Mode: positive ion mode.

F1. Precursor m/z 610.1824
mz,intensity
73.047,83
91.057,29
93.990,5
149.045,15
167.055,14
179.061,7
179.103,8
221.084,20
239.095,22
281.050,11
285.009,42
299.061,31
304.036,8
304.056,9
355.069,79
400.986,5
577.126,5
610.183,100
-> Unassigned. RT 23.0 min.

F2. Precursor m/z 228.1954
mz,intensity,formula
55.055,17,C4H7+
67.055,33,C5H7+
69.070,30,C5H9+
81.070,37,C6H9+
83.086,39,C6H11+
85.865,9,
93.070,12,C7H9+
95.086,100,C7H11+
97.101,17,C7H13+
109.101,44,C8H13+
119.085,17,C9H11+
133.101,15,C10H13+ loss of C3H13NO2
151.148,9,C11H19+ loss of C2H7NO2
175.148,36,C13H19+ loss of 2 H2O + NH3
179.114,13,
193.158,15,C13H21O+ loss of H2O + NH3
223.057,19,
223.070,11,
-> The ion is C13H26NO2+. (p = 1.00). RT 23.1 min.

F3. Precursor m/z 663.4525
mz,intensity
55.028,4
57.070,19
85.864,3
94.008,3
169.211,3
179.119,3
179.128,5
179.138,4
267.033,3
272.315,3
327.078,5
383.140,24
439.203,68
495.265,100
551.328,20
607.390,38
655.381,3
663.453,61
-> No confident match or formula. RT 23.3 min.

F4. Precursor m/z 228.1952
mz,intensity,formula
55.055,23,C4H7+
67.055,33,C5H7+
69.070,29,C5H9+
81.070,43,C6H9+
83.086,52,C6H11+
93.070,17,C7H9+
95.086,100,C7H11+
97.101,32,C7H13+
105.070,9,C8H9+
109.101,64,C8H13+
119.086,13,C9H11+
123.116,10,C9H15+
133.101,16,C10H13+ loss of C3H13NO2
151.148,14,C11H19+ loss of C2H7NO2
175.148,50,C13H19+ loss of 2 H2O + NH3
179.115,11,
179.123,12,
193.158,15,C13H21O+ loss of H2O + NH3
-> The ion is C13H26NO2+. (p = 1.00). RT 24.0 min.

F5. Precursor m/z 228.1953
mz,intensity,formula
55.055,16,C4H7+
67.055,28,C5H7+
69.070,25,C5H9+
71.050,9,C4H7O+
81.070,40,C6H9+
83.086,33,C6H11+
93.070,9,C7H9+
95.086,100,C7H11+
97.101,19,C7H13+
109.101,48,C8H13+
119.085,12,C9H11+
133.101,10,C10H13+ loss of C3H13NO2
147.116,10,C11H15+ loss of C2H11NO2
175.148,35,C13H19+ loss of 2 H2O + NH3
179.116,13,
179.125,12,
193.158,18,C13H21O+ loss of H2O + NH3
223.002,35,
-> The ion is C13H26NO2+. (p = 1.00). RT 24.0 min.

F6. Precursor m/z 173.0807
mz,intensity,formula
55.055,9,C4H7+
61.029,5,C2H5O2+
67.055,8,C5H7+
68.923,4,
73.098,3,
76.096,3,
83.049,100,C5H7O+ loss of C3H6O3
85.065,16,C5H9O+ loss of C3H4O3
90.040,3,
92.884,3,
93.983,4,
95.049,16,C6H7O+ loss of C2H6O3
109.024,4,
113.059,44,C6H9O2+ loss of C2H4O2
135.088,4,
168.202,5,
173.080,15,C8H13O4+ precursor
-> The ion is C8H13O4+. (p = 1.00). RT 24.1 min.
Structure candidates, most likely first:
(2-formyloxan-3-yl) acetate, CC(=O)OC1CCCOC1C=O as [M+H]+ (0.07)
[3-hydroxy-2-(hydroxymethyl)oxan-4-yl] acetate, CC(=O)OC1CCOC(CO)C1O as [M+H-H2O]+ (0.04)
(4,5-dihydroxy-2-methyloxan-3-yl) acetate, CC(=O)OC1C(C)OCC(O)C1O as [M+H-H2O]+ (0.03)
other (0.86)

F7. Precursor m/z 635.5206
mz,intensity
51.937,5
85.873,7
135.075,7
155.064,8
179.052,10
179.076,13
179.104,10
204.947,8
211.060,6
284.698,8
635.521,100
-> No annotation. RT 24.1 min.

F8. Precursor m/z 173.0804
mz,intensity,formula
55.055,12,C4H7+
57.034,2,
61.029,4,C2H5O2+
67.055,7,C5H7+
83.049,100,C5H7O+ loss of C3H6O3
85.065,16,C5H9O+ loss of C3H4O3
95.049,13,C6H7O+ loss of C2H6O3
113.059,41,C6H9O2+ loss of C2H4O2
173.081,12,C8H13O4+ precursor
-> The ion is C8H13O4+. (p = 1.00). RT 24.2 min.

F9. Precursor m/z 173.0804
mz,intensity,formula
55.055,11,C4H7+
57.034,3,
57.070,3,
61.029,4,C2H5O2+
67.055,7,C5H7+
83.049,100,C5H7O+ loss of C3H6O3
85.065,14,C5H9O+ loss of C3H4O3
95.049,13,C6H7O+ loss of C2H6O3
113.059,42,C6H9O2+ loss of C2H4O2
173.080,11,C8H13O4+ precursor
-> The ion is C8H13O4+. (p = 1.00). RT 24.2 min.
Structure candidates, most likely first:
(2-formyloxan-3-yl) acetate, CC(=O)OC1CCCOC1C=O as [M+H]+ (0.07)
[3-hydroxy-2-(hydroxymethyl)oxan-4-yl] acetate, CC(=O)OC1CCOC(CO)C1O as [M+H-H2O]+ (0.04)
(4,5-dihydroxy-2-methyloxan-3-yl) acetate, CC(=O)OC1C(C)OCC(O)C1O as [M+H-H2O]+ (0.03)
other (0.86)

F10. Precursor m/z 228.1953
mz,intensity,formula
55.055,17,C4H7+
67.055,43,C5H7+
69.070,30,C5H9+
81.070,39,C6H9+
83.086,37,C6H11+
93.070,9,C7H9+
95.086,100,C7H11+
97.065,9,C6H9O+
97.101,25,C7H13+
109.101,58,C8H13+
119.085,15,C9H11+
123.116,8,C9H15+
133.101,26,C10H13+ loss of C3H13NO2
135.089,8,
147.116,8,C11H15+ loss of C2H11NO2
151.148,9,C11H19+ loss of C2H7NO2
175.148,55,C13H19+ loss of 2 H2O + NH3
193.158,14,C13H21O+ loss of H2O + NH3
-> The ion is C13H26NO2+. (p = 1.00). RT 25.0 min.

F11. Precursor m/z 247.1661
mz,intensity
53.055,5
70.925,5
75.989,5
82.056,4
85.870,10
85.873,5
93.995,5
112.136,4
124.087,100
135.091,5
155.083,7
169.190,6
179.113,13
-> Unknown. RT 25.1 min.

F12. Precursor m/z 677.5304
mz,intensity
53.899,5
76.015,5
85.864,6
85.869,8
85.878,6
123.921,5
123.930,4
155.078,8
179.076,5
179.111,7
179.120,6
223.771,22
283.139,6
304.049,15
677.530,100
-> Not annotated. RT 25.5 min.

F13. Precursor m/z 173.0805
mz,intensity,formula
55.055,12,C4H7+
61.029,7,C2H5O2+
66.040,3,
67.055,10,C5H7+
83.049,100,C5H7O+ loss of C3H6O3
84.003,3,
85.065,16,C5H9O+ loss of C3H4O3
85.873,4,
95.049,10,C6H7O+ loss of C2H6O3
108.087,3,
113.060,36,C6H9O2+ loss of C2H4O2
169.187,4,
173.080,11,C8H13O4+ precursor
-> The ion is C8H13O4+. (p = 1.00). RT 25.9 min.
Structure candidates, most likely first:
(2-formyloxan-3-yl) acetate, CC(=O)OC1CCCOC1C=O as [M+H]+ (0.07)
[3-hydroxy-2-(hydroxymethyl)oxan-4-yl] acetate, CC(=O)OC1CCOC(CO)C1O as [M+H-H2O]+ (0.04)
(4,5-dihydroxy-2-methyloxan-3-yl) acetate, CC(=O)OC1C(C)OCC(O)C1O as [M+H-H2O]+ (0.03)
other (0.86)

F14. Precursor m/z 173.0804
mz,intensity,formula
55.055,11,C4H7+
61.029,5,C2H5O2+
67.055,5,C5H7+
83.049,100,C5H7O+ loss of C3H6O3
85.065,15,C5H9O+ loss of C3H4O3
95.049,9,C6H7O+ loss of C2H6O3
113.059,42,C6H9O2+ loss of C2H4O2
173.080,10,C8H13O4+ precursor
-> The ion is C8H13O4+. (p = 1.00). RT 25.9 min.
Structure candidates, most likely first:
(2-formyloxan-3-yl) acetate, CC(=O)OC1CCCOC1C=O as [M+H]+ (0.07)
[3-hydroxy-2-(hydroxymethyl)oxan-4-yl] acetate, CC(=O)OC1CCOC(CO)C1O as [M+H-H2O]+ (0.04)
(4,5-dihydroxy-2-methyloxan-3-yl) acetate, CC(=O)OC1C(C)OCC(O)C1O as [M+H-H2O]+ (0.03)
other (0.86)

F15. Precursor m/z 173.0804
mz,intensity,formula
55.055,12,C4H7+
61.029,5,C2H5O2+
67.055,7,C5H7+
83.049,100,C5H7O+ loss of C3H6O3
85.065,14,C5H9O+ loss of C3H4O3
95.049,11,C6H7O+ loss of C2H6O3
113.059,43,C6H9O2+ loss of C2H4O2
173.080,11,C8H13O4+ precursor
-> The ion is C8H13O4+. (p = 1.00). RT 26.0 min.
Structure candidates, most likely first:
(2-formyloxan-3-yl) acetate, CC(=O)OC1CCCOC1C=O as [M+H]+ (0.07)
[3-hydroxy-2-(hydroxymethyl)oxan-4-yl] acetate, CC(=O)OC1CCOC(CO)C1O as [M+H-H2O]+ (0.04)
(4,5-dihydroxy-2-methyloxan-3-yl) acetate, CC(=O)OC1C(C)OCC(O)C1O as [M+H-H2O]+ (0.03)
other (0.86)

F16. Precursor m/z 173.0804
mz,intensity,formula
55.055,10,C4H7+
57.034,2,
61.029,4,
67.055,6,C5H7+
83.049,100,C5H7O+ loss of C3H6O3
85.065,15,C5H9O+ loss of C3H4O3
95.049,13,C6H7O+ loss of C2H6O3
113.059,43,C6H9O2+ loss of C2H4O2
173.080,11,C8H13O4+ precursor
-> The ion is C8H13O4+. (p = 1.00). RT 26.0 min.

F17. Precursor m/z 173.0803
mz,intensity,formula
55.055,11,C4H7+
57.034,2,
61.029,5,C2H5O2+
67.055,6,C5H7+
83.049,100,C5H7O+ loss of C3H6O3
85.065,16,C5H9O+ loss of C3H4O3
95.049,13,C6H7O+ loss of C2H6O3
113.059,43,C6H9O2+ loss of C2H4O2
173.081,11,C8H13O4+ precursor
-> The ion is C8H13O4+. (p = 1.00). RT 26.0 min.
Structure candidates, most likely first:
(2-formyloxan-3-yl) acetate, CC(=O)OC1CCCOC1C=O as [M+H]+ (0.07)
[3-hydroxy-2-(hydroxymethyl)oxan-4-yl] acetate, CC(=O)OC1CCOC(CO)C1O as [M+H-H2O]+ (0.04)
(4,5-dihydroxy-2-methyloxan-3-yl) acetate, CC(=O)OC1C(C)OCC(O)C1O as [M+H-H2O]+ (0.03)
other (0.86)

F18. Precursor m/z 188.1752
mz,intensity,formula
58.066,12,C3H8N+
72.045,3,
72.081,100,C4H10N+
75.986,3,
100.076,68,C5H10NO+ (*CCCNC(C)=O)
110.060,2,
112.112,6,C7H14N+ loss of C2H8N2O
114.091,21,C6H12NO+ (*CCCCNC(C)=O)
117.102,10,C5H13N2O+ loss of C4H9N
123.903,3,
128.070,4,
131.117,6,C6H15N2O+ (*NCCCCNC(C)=O)
143.118,2,
171.149,56,C9H19N2O+ loss of NH3
179.119,2,
179.128,3,
179.850,2,
188.175,58,C9H22N3O+ precursor
-> [M+H]+ of C9H21N3O: N8-Acetylspermidine, CC(=O)NCCCCNCCCN. Likely class: Carboximidic acids and derivatives. (p = 0.93). RT 26.1 min.
Structure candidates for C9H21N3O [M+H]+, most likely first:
N8-Acetylspermidine, CC(=O)NCCCCNCCCN (0.93)
other (0.07)

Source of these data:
Method: positive ionization, MS/MS, C18 HPLC-HRMS
Run type: pooled QC
Project: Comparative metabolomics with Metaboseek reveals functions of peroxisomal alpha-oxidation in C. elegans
Keywords: metabolomics, C. elegans, alpha-oxidation, beta-oxidation, peroxisome, comparative
